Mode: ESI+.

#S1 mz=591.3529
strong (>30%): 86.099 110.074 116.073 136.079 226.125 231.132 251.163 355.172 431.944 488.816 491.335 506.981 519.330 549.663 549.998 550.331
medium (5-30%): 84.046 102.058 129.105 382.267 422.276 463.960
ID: No confident match or formula. Observed at 193 s.

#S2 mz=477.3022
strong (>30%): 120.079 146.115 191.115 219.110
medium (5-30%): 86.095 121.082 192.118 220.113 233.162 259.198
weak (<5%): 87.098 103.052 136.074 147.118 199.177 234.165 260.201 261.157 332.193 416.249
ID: C25H41N4O5+; most likely C25H40N4O5 as [M+H]+. No structure assigned. Class: Polypeptides. Observed at 264 s.
Peaks:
332.193 C18H26N3O3+
259.198 C13H27N2O3+
233.162 C14H21N2O+
219.110 C12H15N2O2+
191.115 C11H15N2O+
146.115 C7H16NO2+
86.095 C5H12N+
Chance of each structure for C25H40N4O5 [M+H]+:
0.20 COC(=O)C(CC(C)C)NC(=O)C(CC(C)C)NC(=O)C(Cc1ccccc1)NC(=O)C(C)N (in silico)
0.80 other

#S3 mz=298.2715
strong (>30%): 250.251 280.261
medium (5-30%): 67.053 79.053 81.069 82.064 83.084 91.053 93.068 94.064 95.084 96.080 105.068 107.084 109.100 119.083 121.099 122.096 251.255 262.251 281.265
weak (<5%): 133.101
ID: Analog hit: SPB 17:1;O2 | [M+H]+ | delta +12.0000 | +C. Formula C18H35NO2, [M+H]+. The formula is firmer than the structure. Observed at 351 s.
Peaks:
280.261 C18H34NO+ loss of H2O
262.251 C18H32N+ loss of 2 H2O
250.251 C17H32N+ loss of CH4O2
133.101 C10H13+
122.096 C8H12N+
121.099 C9H13+
119.083 C9H11+
109.100 C8H13+
107.084 C8H11+
105.068 C8H9+
96.080 C6H10N+
95.084 C7H11+
94.064 C6H8N+
93.068 C7H9+
91.053 C7H7+
83.084 C6H11+
82.064 C5H8N+
81.069 C6H9+
79.053 C6H7+
67.053 C5H7+

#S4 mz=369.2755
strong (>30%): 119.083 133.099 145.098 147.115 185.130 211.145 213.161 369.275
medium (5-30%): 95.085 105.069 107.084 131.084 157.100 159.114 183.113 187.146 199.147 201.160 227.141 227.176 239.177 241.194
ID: Composition C25H37O2+; not identified further. Class: Steroids and steroid derivatives. Observed at 358 s.
Peaks:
369.275 precursor
241.194 C18H25+
239.177 C18H23+
227.176 C17H23+
227.141 C16H19O+
213.161 C16H21+
211.145 C16H19+
199.147 C15H19+
187.146 C14H19+
185.130 C14H17+
159.114 C12H15+
157.100 C12H13+
147.115 C11H15+
145.098 C11H13+
133.099 C10H13+
131.084 C10H11+
119.083 C9H11+
107.084 C8H11+
105.069 C8H9+
95.085 C7H11+

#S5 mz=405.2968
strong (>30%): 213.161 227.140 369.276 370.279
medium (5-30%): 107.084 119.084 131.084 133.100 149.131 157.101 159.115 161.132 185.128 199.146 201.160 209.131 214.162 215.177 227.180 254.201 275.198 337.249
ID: Composition C25H41O4+; not identified further. Class: Steroids and steroid derivatives. Observed at 359 s.
Peaks:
369.276 C25H37O2+ loss of 2 H2O
337.249 C24H33O+ loss of CH8O3
275.198 C18H27O2+
215.177 C16H23+
213.161 C16H21+
209.131 C16H17+
199.146 C15H19+
161.132 C12H17+
159.115 C12H15+
157.101 C12H13+
149.131 C11H17+
133.100 C10H13+
131.084 C10H11+
119.084 C9H11+
107.084 C8H11+

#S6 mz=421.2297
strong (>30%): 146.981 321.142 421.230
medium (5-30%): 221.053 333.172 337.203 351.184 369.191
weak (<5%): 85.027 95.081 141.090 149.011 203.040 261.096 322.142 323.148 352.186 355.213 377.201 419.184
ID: [M+Na]+ of C18H39O7P: Tri(butoxyethyl)phosphate, CCCCOCCOP(=O)(OCCOCCCC)OCCOCCCC, or an isomer much like it. Class: Organic phosphoric acids and derivatives. Observed at 408 s.
Peaks:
421.230 precursor
321.142 C12H27NaO6P+
221.053 C6H15NaO5P+
146.981 C2H5NaO4P+
141.090 C8H13O2+
Chance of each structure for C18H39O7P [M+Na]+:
0.52 Tri(butoxyethyl)phosphate, CCCCOCCOP(=O)(OCCOCCCC)OCCOCCCC
0.48 other

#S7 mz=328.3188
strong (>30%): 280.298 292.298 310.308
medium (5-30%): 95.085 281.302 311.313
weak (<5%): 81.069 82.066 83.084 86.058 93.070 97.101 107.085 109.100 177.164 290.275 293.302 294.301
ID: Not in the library, but it fragments like SPB 18:1;O2 offset by +28.0313 = +C2H4. Ion C20H42NO2+, neutral C20H41NO2. The formula is firmer than the structure. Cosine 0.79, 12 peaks. Observed at 415 s.
Peaks:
310.308 C20H40NO+ loss of H2O
292.298 C20H38N+ loss of 2 H2O
280.298 C19H38N+ loss of CH4O2
109.100 C8H13+
107.085 C8H11+
97.101 C7H13+
95.085 C7H11+
93.070 C7H9+

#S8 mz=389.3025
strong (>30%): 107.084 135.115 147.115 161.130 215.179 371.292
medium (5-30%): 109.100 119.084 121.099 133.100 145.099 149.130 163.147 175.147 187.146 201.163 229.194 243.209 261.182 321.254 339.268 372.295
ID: Composition C25H41O3+; not identified further. Class: Steroids and steroid derivatives. Observed at 418 s.
Peaks:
371.292 C25H39O2+ loss of H2O
339.268 C24H35O+ loss of CH6O2
321.254 C24H33+ loss of CH8O3
261.182 C17H25O2+
243.209 C18H27+
229.194 C17H25+
215.179 C16H23+
201.163 C15H21+
187.146 C14H19+
175.147 C13H19+
163.147 C12H19+
161.130 C12H17+
149.130 C11H17+
147.115 C11H15+
145.099 C11H13+
135.115 C10H15+
133.100 C10H13+
121.099 C9H13+
119.084 C9H11+
109.100 C8H13+
107.084 C8H11+
Chance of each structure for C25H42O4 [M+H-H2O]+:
0.23 Methyl Deoxycholate, COC(=O)CCC(C)C1CCC2C3CCC4CC(O)CCC4(C)C3CC(O)C12C
0.03 COC1CCC2(C)C(CCC3C2CC(O)C2(C)C(C(C)CCC(=O)O)CCC32)C1
0.74 other

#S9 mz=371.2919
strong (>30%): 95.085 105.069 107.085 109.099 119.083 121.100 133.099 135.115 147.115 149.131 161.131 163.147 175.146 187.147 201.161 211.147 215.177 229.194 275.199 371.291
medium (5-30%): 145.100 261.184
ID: Composition C25H39O2+; not identified further. Class: Steroids and steroid derivatives. Observed at 418 s.
Peaks:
371.291 precursor
275.199 C18H27O2+ loss of C7H12
261.184 C17H25O2+
229.194 C17H25+
215.177 C16H23+
211.147 C16H19+
201.161 C15H21+
187.147 C14H19+
175.146 C13H19+
163.147 C12H19+
161.131 C12H17+
149.131 C11H17+
147.115 C11H15+
145.100 C11H13+
135.115 C10H15+
133.099 C10H13+
121.100 C9H13+
119.083 C9H11+
109.099 C8H13+
107.085 C8H11+
105.069 C8H9+
95.085 C7H11+

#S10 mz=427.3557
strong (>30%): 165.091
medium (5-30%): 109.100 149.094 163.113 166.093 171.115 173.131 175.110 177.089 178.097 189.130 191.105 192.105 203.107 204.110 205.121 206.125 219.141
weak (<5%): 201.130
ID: Composition C29H47O2+; not identified further. Class: Prenol lipids. Observed at 497 s.
Peaks:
205.121 C13H17O2+
191.105 C12H15O2+
177.089 C11H13O2+
175.110 C12H15O+
173.131 C13H17+
171.115 C13H15+
165.091 C10H13O2+
149.094 C10H13O+
109.100 C8H13+
Chance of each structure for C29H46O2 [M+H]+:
0.48 CC(C)=CCCC(C)=CCCC(C)CCCC1(C)CCc2c(C)c(O)c(C)c(C)c2O1
0.52 other

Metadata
Organism or sample type: Mus musculus
Acquired on: impact
Study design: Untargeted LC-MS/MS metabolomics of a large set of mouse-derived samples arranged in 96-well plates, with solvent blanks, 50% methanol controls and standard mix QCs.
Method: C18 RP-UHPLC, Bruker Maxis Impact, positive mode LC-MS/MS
